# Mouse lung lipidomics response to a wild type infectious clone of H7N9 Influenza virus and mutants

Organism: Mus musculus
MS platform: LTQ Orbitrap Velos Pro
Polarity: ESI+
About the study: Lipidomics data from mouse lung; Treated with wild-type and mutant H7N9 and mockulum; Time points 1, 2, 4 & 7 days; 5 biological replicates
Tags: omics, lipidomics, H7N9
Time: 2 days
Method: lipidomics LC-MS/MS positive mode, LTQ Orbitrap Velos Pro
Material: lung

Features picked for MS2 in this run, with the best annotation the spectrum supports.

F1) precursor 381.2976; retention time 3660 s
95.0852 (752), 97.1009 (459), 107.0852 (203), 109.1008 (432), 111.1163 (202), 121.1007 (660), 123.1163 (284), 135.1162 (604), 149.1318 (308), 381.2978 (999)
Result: The ion is C23H41O4+.

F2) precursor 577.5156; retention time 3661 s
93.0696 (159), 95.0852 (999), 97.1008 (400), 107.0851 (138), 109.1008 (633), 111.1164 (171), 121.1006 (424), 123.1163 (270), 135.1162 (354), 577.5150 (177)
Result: Main product ions: 121.1006 C9H13+, 109.1008 C8H13+, 97.1008 C7H13+, 95.0852 C7H11+. The ion is C37H69O4+. Likely class: Glycerolipids.

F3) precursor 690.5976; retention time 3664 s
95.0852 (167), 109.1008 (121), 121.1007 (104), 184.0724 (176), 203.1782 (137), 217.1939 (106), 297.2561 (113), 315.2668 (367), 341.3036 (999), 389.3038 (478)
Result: Lipid: DG 18:0_22:4 (C43H76O5, [M+NH4]+).

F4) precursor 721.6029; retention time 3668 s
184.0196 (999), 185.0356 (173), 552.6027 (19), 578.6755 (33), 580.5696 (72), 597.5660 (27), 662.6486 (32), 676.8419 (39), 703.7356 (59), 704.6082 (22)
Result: Unknown.

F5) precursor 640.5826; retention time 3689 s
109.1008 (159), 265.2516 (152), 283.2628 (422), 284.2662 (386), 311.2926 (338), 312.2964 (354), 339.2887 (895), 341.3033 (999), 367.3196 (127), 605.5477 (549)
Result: Level 3: DG 18:0_18:1 | C39H74O5 | [M+NH4]+. Double-bond positions are not determined.

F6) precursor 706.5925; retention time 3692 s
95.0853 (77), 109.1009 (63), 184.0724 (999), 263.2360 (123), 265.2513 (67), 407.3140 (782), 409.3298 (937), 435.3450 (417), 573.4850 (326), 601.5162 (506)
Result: Level 3: TG 40:3 | C43H76O6 | [M+NH4]+. Sum composition; the individual chains are not resolved.

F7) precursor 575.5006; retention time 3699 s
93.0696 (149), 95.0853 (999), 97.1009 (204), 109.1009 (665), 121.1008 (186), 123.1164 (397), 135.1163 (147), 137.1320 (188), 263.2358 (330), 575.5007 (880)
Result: The ion is C37H67O4+. Likely class: Glycerolipids.

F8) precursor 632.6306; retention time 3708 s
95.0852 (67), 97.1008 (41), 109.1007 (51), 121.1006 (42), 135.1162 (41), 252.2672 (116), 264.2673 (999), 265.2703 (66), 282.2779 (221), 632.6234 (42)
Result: Level 3: Cer 18:1;O2/24:0 | C42H83NO3 | [M+H-H2O]+. Double-bond positions are not determined.

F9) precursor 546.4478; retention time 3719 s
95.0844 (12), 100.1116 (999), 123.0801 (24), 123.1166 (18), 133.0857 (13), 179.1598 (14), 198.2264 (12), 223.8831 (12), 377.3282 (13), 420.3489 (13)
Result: The ion is C34H60NO4+.

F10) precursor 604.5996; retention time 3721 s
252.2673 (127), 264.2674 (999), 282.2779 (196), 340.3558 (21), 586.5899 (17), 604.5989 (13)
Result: [M+H-H2O]+ of Cer 18:1;O2/22:0, C40H79NO3 (rule-based lipid annotation). Double-bond positions are not determined.

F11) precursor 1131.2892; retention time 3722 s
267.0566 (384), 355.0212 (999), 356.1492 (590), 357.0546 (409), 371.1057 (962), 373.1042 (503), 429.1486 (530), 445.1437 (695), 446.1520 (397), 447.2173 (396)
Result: Not annotated.

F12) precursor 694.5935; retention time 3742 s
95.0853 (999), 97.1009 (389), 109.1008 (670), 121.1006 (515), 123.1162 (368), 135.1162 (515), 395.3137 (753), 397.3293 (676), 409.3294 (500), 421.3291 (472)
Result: Level 3: TG 39:2 | C42H76O6 | [M+NH4]+.

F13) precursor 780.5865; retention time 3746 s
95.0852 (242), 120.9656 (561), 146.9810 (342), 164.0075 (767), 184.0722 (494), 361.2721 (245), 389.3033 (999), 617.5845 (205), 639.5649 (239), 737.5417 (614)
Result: Fragment formulas: 737.5417 C43H78O7P+, 639.5649 C43H75O3+, 389.3033 C25H41O3+, 361.2721 C23H37O3+, 184.0722 C5H15NO4P+, 95.0852 C7H11+. The ion is C45H83NO7P+. Likely class: Glycerophospholipids.

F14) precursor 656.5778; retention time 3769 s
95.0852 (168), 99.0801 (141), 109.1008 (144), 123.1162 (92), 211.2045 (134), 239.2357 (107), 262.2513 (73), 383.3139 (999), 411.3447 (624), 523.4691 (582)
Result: triacylglycerol; TG 36:0; C39H74O6; [M+NH4]+.

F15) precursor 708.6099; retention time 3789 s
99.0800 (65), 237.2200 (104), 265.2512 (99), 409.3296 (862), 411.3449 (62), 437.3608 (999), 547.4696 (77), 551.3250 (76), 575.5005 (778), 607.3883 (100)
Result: Main product ions: 575.5005 C37H67O4+, 437.3608 C27H49O4+, 409.3296 C25H45O4+, 237.2200 C16H29O+. Level 3: TG 40:2 | C43H78O6 | [M+NH4]+.

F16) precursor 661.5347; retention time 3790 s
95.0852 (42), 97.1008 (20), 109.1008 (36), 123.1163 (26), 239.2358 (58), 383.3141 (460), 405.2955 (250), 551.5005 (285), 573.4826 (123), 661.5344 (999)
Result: Ion C39H74NaO6+, likely [M+Na]+ of C39H74O6; structure open. Likely class: Glycerolipids.

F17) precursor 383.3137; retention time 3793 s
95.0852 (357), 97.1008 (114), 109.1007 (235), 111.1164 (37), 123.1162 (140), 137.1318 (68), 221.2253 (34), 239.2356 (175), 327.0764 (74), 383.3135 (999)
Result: The ion is C23H43O4+.

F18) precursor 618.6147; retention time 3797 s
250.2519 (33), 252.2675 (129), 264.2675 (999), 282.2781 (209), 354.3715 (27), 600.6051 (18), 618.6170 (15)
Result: Head-group and chain ions give ceramide: Cer 18:1;O2/23:0, C41H81NO3, [M+H-H2O]+. Double-bond positions are not determined.

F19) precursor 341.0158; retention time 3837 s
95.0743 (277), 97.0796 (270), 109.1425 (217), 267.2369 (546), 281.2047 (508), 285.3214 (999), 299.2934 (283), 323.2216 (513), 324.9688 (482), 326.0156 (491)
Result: Unknown.

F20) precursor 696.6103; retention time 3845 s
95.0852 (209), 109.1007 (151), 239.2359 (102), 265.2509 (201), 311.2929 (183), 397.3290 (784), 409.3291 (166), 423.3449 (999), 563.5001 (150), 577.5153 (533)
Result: Level 3: TG 39:1 | C42H78O6 | [M+NH4]+.

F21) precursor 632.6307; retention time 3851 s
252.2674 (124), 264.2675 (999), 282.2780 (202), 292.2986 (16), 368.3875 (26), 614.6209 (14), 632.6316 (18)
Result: ceramide; Cer 18:1;O2/24:0; C42H83NO3; [M+H-H2O]+.

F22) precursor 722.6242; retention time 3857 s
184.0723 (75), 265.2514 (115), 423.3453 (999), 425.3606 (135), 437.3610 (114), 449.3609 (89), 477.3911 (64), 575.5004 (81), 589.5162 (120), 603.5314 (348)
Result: triacylglycerol; TG 41:2; C44H80O6; [M+NH4]+. Sum composition; the individual chains are not resolved.

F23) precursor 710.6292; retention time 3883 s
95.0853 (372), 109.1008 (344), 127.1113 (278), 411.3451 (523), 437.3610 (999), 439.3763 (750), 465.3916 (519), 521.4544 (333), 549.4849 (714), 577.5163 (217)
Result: Main product ions: 549.4849 C35H65O4+, 439.3763 C27H51O4+, 437.3610 C27H49O4+. triacylglycerol; TG 40:1; C43H80O6; [M+NH4]+. Sum composition; the individual chains are not resolved.

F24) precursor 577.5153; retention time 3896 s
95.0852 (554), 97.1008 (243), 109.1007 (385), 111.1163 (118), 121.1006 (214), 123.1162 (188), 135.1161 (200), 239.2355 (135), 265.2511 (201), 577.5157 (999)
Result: Assigned ions: 265.2511 C18H33O+, 135.1161 C10H15+, 121.1006 C9H13+, 109.1007 C8H13+, 97.1008 C7H13+, 95.0852 C7H11+. The ion is C37H69O4+. Likely class: Glycerolipids.

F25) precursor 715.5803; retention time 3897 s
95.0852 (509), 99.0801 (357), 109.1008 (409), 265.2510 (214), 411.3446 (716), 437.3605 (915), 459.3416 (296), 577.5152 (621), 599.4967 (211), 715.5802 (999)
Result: Ion C43H80NaO6+, likely [M+Na]+ of C43H80O6; structure open. Likely class: Glycerolipids.

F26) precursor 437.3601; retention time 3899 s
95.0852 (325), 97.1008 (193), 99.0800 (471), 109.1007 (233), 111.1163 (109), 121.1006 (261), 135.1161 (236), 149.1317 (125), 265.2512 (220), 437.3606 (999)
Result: The ion is C27H49O4+.

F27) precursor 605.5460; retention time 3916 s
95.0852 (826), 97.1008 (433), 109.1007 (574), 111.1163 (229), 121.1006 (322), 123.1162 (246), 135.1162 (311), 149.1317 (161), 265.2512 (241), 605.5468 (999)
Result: Ion C39H73O4+, likely [M+H-H2O]+ of C39H74O5; structure open. Likely class: Glycerolipids.

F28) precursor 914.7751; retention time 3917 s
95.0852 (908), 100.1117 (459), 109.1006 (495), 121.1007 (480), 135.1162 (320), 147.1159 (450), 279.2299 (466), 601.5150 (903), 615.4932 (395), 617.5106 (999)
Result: The ion is C57H104NO7+. Likely class: Glycerolipids.

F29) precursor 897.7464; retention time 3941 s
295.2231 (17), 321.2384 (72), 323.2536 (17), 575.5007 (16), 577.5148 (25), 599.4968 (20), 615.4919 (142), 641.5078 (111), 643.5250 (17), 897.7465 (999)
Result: Main product ions: 641.5078 C39H70NaO5+, 615.4919 C37H68NaO5+, 599.4968 C37H68NaO4+, 321.2384 C18H34NaO3+. Tentative composition C55H102NaO7+.

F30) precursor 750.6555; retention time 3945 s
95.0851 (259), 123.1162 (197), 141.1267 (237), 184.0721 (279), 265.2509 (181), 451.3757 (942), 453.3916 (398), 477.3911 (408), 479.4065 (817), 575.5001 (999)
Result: Assigned ions: 575.5001 C37H67O4+, 479.4065 C30H55O4+, 451.3757 C28H51O4+. Lipid: TG 43:2 (C46H84O6, [M+NH4]+). Sum composition; the individual chains are not resolved.
